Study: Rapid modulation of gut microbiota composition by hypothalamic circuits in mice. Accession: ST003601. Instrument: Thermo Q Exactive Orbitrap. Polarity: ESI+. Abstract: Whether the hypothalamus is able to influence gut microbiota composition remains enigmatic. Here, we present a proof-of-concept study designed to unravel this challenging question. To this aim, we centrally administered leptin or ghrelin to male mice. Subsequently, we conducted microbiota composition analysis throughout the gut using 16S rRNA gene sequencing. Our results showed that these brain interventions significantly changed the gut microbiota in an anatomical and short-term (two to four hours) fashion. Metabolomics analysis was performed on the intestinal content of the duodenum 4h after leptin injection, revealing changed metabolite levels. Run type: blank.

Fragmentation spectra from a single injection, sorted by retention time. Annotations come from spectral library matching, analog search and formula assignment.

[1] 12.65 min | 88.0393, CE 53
strong (>30%): 71.0129 [C3H3O2+ (loss of NH3)] 70.0653
medium (5-30%): 88.0393 [C3H6NO2+ (precursor)]
Call: Ion formula C3H6NO2+; adduct and structure open. (p = 0.99)

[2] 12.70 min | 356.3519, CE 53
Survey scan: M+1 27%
strong (>30%): 356.3528 [C22H46NO2+ (precursor)] 72.0809 [C4H10N+]
medium (5-30%): 57.0702 [C4H9+] 70.0653 [C4H8N+] 90.0915 [C4H12NO+] 311.2936 333.1298 296.8488
Call: C22H46NO2+; most likely C22H45NO2 as [M+H]+. No structure assigned. Likely class: Fatty Acyls. (p = 0.99).
Possible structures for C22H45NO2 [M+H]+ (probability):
  2-(dimethylamino)ethyl octadecanoate, CCCCCCCCCCCCCCCCCC(=O)OCCN(C)C, p=28%
  1-(dimethylamino)ethyl octadecanoate, CCCCCCCCCCCCCCCCCC(=O)OC(C)N(C)C, p=4%
  other, p=68%

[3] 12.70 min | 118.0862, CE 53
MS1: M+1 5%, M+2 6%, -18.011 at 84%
strong (>30%): 52.0186 [C3H2N+ (loss of C2H10O2)] 79.0431 74.0600 [C3H8NO+ (loss of C2H4O)] 79.0292 56.0499 [C3H6N+ (loss of C2H6O2)]
medium (5-30%): 102.0912 58.0655 [C3H8N+ (loss of C2H4O2)] 102.0554 [C4H8NO2+ (loss of CH4)] 66.0345 [C4H4N+ (loss of CH8O2)] 106.9730 63.0350
Call: Ion formula C5H12NO2+; adduct and structure open. (p = 0.99)

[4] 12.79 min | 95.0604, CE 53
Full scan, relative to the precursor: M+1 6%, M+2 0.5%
strong (>30%): 54.0343 [C3H4N+ (loss of C2H3N)]
weak (<5%): 95.0603 [C5H7N2+ (precursor)] 55.0420
Call: Ion formula C5H7N2+; adduct and structure open. (p = 1.00)

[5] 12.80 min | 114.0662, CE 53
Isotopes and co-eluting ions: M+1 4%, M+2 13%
strong (>30%): 114.0663 [C4H8N3O+ (precursor)]
medium (5-30%): 86.0714 [C3H8N3+ (loss of CO)]
weak (<5%): 104.0821 72.0445 [C3H6NO+ (loss of CH2N2)] 92.0010
Call: Ion formula C4H8N3O+; adduct and structure open. (p = 1.00).
Possible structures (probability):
  Creatinine, Cn1cc(O)nc1N as [M+H]+, p=14%
  Creatine, CN(CC(=O)O)C(=N)N as [M+H-H2O]+, p=12%
  other, p=74%

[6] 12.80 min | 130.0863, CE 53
strong (>30%): 88.0394 [C3H6NO2+ (loss of C3H6)] 71.0129 [C3H3O2+ (loss of C3H9N)]
medium (5-30%): 84.0808 [C5H10N+ (loss of CH2O2)] 74.0963 [C4H12N+ (loss of C2O2)] 57.0702 [C4H9+ (loss of C2H3NO2)] 130.0869 [C6H12NO2+ (precursor)] 60.0558 70.0649 [C4H8N+ (loss of C2H4O2)] 70.0287 [C3H4NO+ (loss of C3H8O)] 71.0604 79.8859
weak (<5%): 72.8885 84.0445 [C4H6NO+ (loss of C2H6O)]
Call: C6H12NO2+; most likely C6H11NO2 as [M+H]+. No structure assigned. (p = 0.94).
Possible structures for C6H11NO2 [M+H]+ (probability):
  CC(C)NC(=O)C=CO (in silico), p=9%
  3-propoxyprop-2-enamide, CCCOC=CC(N)=O, p=3%
  3-hydroxy-N-propylprop-2-enamide, CCCNC(=O)C=CO, p=3%
  other, p=85%

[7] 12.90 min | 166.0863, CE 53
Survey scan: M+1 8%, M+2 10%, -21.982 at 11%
strong (>30%): 120.0809 [C8H10N+ (loss of CH2O2)]
medium (5-30%): 103.0544 [C8H7+ (loss of CH5NO2)] 78.0672 60.0569 95.0493 [C6H7O+ (loss of C3H5NO)] 107.0653 91.0548 [C7H7+ (loss of C2H5NO2)] 166.0823 125.0760
weak (<5%): 92.0036 93.0703 [C7H9+ (loss of C2H3NO2)] 60.0438 118.0500
Call: C9H11NO2, [M+H]+: Phenylalanine or an isomer (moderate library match). NC(Cc1ccccc1)C(=O)O. (Carboxylic acids and derivatives)

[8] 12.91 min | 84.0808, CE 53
strong (>30%): 84.0809 [C5H10N+ (precursor)] 56.0498 [C3H6N+ (loss of C2H4)]
medium (5-30%): 56.0200
Call: Ion formula C5H10N+; adduct and structure open. Possibly formed in the source. (p = 0.97)

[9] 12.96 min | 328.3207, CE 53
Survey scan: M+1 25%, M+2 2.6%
strong (>30%): 328.3206 [C20H42NO2+ (precursor)] 72.0809 [C4H10N+]
medium (5-30%): 283.2637 [C18H35O2+ (loss of C2H7N)] 57.0702 [C4H9+] 90.0914 [C4H12NO+] 70.0654 [C4H8N+] 92.0032 313.9445 71.0858 [C5H11+] 261.8246
Call: C20H42NO2+; most likely C20H41NO2 as [M+H]+. No structure assigned. Likely class: Fatty Acyls. (p = 0.98).
Possible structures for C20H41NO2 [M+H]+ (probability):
  2-(dimethylamino)ethyl hexadecanoate, CCCCCCCCCCCCCCCC(=O)OCCN(C)C, p=16%
  1-(dimethylamino)ethyl hexadecanoate, CCCCCCCCCCCCCCCC(=O)OC(C)N(C)C, p=9%
  other, p=75%

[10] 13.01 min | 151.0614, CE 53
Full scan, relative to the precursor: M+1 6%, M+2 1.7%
strong (>30%): 151.0616 [C6H7N4O+ (precursor)]
medium (5-30%): 110.0349 [C4H4N3O+ (loss of C2H3N)] 55.0295 [C2H3N2+ (loss of C4H4N2O)] 63.0485 133.0509 [C6H5N4+ (loss of H2O)]
weak (<5%): 94.0401 [C4H4N3+ (loss of C2H3NO)] 82.0400 [C3H4N3+ (loss of C3H3NO)] 106.0401 [C5H4N3+ (loss of CH3NO)] 124.0509 [C5H6N3O+ (loss of HCN)] 110.0570 79.0292 [C4H3N2+ (loss of C2H4N2O)] 108.0556 [C5H6N3+ (loss of HNCO)] 81.0448 [C4H5N2+ (loss of C2H2N2O)] 96.0559 [C4H6N3+ (loss of C2HNO)] 110.0273 67.0294 [C3H3N2+ (loss of C3H4N2O)] 69.0451 [C3H5N2+ (loss of C3H2N2O)] 92.0468 105.9833
Call: Ion formula C6H7N4O+; adduct and structure open. Likely class: Imidazopyrimidines. (p = 1.00)

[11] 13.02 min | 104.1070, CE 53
strong (>30%): 58.0655 [C3H8N+ (loss of C2H6O)] 104.1070 [C5H14NO+ (precursor)]
medium (5-30%): 60.0811 [C3H10N+ (loss of C2H4O)]
weak (<5%): 87.0441
Call: Ion formula C5H14NO+; adduct and structure open. Likely class: Organonitrogen compounds. (p = 1.00)

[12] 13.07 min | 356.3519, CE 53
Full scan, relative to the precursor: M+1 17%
strong (>30%): 356.3526 [C22H46NO2+ (precursor)] 72.0809 [C4H10N+]
medium (5-30%): 90.0915 [C4H12NO+] 311.2936 70.0653 [C4H8N+] 57.0703 [C4H9+] 134.0617 175.0755
Call: C22H46NO2+; most likely C22H45NO2 as [M+H]+. No structure assigned. Likely class: Fatty Acyls. (p = 0.99).
Possible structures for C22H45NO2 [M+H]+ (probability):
  2-(dimethylamino)ethyl octadecanoate, CCCCCCCCCCCCCCCCCC(=O)OCCN(C)C, p=28%
  1-(dimethylamino)ethyl octadecanoate, CCCCCCCCCCCCCCCCCC(=O)OC(C)N(C)C, p=4%
  other, p=68%

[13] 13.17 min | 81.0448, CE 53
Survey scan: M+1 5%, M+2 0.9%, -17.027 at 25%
strong (>30%): 54.0343 [C3H4N+ (loss of HCN)] 81.0448 [C4H5N2+ (precursor)] 53.9979
Call: C4H5N2+; most likely C4H4N2 as [M+H]+. No structure assigned. (p = 0.90).
Possible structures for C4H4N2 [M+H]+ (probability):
  Pyrimidine, c1cncnc1, p=30%
  Pyrazine, c1cnccn1, p=17%
  Succinonitrile, N#CCCC#N, p=9%
  Pyridazine, c1ccnnc1, p=8%
  cyclobut-3-ene-1,2-diimine, N=c1ccc1=N, p=6%
  other, p=30%

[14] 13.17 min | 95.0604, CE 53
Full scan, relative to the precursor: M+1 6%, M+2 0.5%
strong (>30%): 54.0343 [C3H4N+ (loss of C2H3N)]
weak (<5%): 55.0420 95.0603 [C5H7N2+ (precursor)]
Call: Ion formula C5H7N2+; adduct and structure open. (p = 1.00)

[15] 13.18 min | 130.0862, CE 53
strong (>30%): 88.0394 [C3H6NO2+ (loss of C3H6)] 71.0129 [C3H3O2+ (loss of C3H9N)]
medium (5-30%): 84.0810 [C5H10N+ (loss of CH2O2)] 74.0964 [C4H12N+ (loss of C2O2)] 57.0702 [C4H9+ (loss of C2H3NO2)] 130.0862 [C6H12NO2+ (precursor)] 85.0397 92.0016
weak (<5%): 70.0651 [C4H8N+ (loss of C2H4O2)] 60.0558
Call: C6H12NO2+; most likely C6H11NO2 as [M+H]+. No structure assigned. (p = 0.95).
Possible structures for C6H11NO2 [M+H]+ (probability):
  CC(C)NC(=O)C=CO (in silico), p=9%
  3-propoxyprop-2-enamide, CCCOC=CC(N)=O, p=3%
  3-hydroxy-N-propylprop-2-enamide, CCCNC(=O)C=CO, p=3%
  other, p=85%

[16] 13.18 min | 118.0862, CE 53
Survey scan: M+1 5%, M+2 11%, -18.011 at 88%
strong (>30%): 74.0601 [C3H8NO+ (loss of C2H4O)] 52.0187 [C3H2N+ (loss of C2H10O2)] 56.0500 [C3H6N+ (loss of C2H6O2)] 79.0431 79.0290 102.0550 [C4H8NO2+ (loss of CH4)] 102.0918
medium (5-30%): 58.0654 [C3H8N+ (loss of C2H4O2)] 58.9600
Call: Ion formula C5H12NO2+; adduct and structure open. (p = 0.99)

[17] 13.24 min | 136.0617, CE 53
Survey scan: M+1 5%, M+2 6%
strong (>30%): 136.0619 [C5H6N5+ (precursor)]
medium (5-30%): 119.0354 [C5H3N4+ (loss of NH3)] 92.0244 [C4H2N3+ (loss of CH4N2)] 94.0394 [C4H4N3+ (loss of CH2N2)]
weak (<5%): 59.0627
Call: Ion formula C5H6N5+; adduct and structure open. (p = 1.00)

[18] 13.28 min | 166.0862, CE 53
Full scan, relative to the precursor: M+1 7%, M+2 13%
strong (>30%): 120.0809 [C8H10N+ (loss of CH2O2)] 103.0542 [C8H7+ (loss of CH5NO2)]
medium (5-30%): 78.0672 91.0542 [C7H7+ (loss of C2H5NO2)] 95.0493 [C6H7O+ (loss of C3H5NO)] 125.0762 60.0569
weak (<5%): 107.0656 148.0760 93.0697 [C7H9+ (loss of C2H3NO2)] 98.9482 92.0044 54.9215
Call: Formula C9H11NO2, ion [M+H]+. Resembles Phenylalanine (NC(Cc1ccccc1)C(=O)O) but not peak for peak; possibly an isomer. Compound class: Carboxylic acids and derivatives.

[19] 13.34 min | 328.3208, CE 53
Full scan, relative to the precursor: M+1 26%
strong (>30%): 328.3210 [C20H42NO2+ (precursor)] 72.0809 [C4H10N+]
medium (5-30%): 90.0916 [C4H12NO+] 283.2635 [C18H35O2+ (loss of C2H7N)] 57.0702 [C4H9+] 70.0651 [C4H8N+] 71.0858 [C5H11+] 171.8005 174.0126 214.2567 186.0736
weak (<5%): 54.9424
Call: C20H42NO2+; most likely C20H41NO2 as [M+H]+. No structure assigned. Likely class: Fatty Acyls. (p = 0.96).
Possible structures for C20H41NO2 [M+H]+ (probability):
  2-(dimethylamino)ethyl hexadecanoate, CCCCCCCCCCCCCCCC(=O)OCCN(C)C, p=16%
  1-(dimethylamino)ethyl hexadecanoate, CCCCCCCCCCCCCCCC(=O)OC(C)N(C)C, p=9%
  other, p=75%

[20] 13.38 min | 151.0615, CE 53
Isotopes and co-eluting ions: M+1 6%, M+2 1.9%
strong (>30%): 151.0616 [C6H7N4O+ (precursor)]
medium (5-30%): 110.0350 [C4H4N3O+ (loss of C2H3N)] 55.0295 [C2H3N2+ (loss of C4H4N2O)] 133.0509 [C6H5N4+ (loss of H2O)] 82.0401 [C3H4N3+ (loss of C3H3NO)] 63.0485
weak (<5%): 94.0401 [C4H4N3+ (loss of C2H3NO)] 108.0557 [C5H6N3+ (loss of HNCO)] 124.0508 [C5H6N3O+ (loss of HCN)] 69.0449 [C3H5N2+ (loss of C3H2N2O)] 106.0400 [C5H4N3+ (loss of CH3NO)] 81.0448 [C4H5N2+ (loss of C2H2N2O)] 79.0291 [C4H3N2+ (loss of C2H4N2O)] 67.0293 [C3H3N2+ (loss of C3H4N2O)] 126.0663 87.0042 110.0571 113.0715 92.0050 120.9592 79.0548 132.1720 103.8856 123.9369 111.1436 76.8733 83.0240 [C3H3N2O+ (loss of C3H4N2)]
Call: Ion formula C6H7N4O+; adduct and structure open. Likely class: Imidazopyrimidines. (p = 1.00)
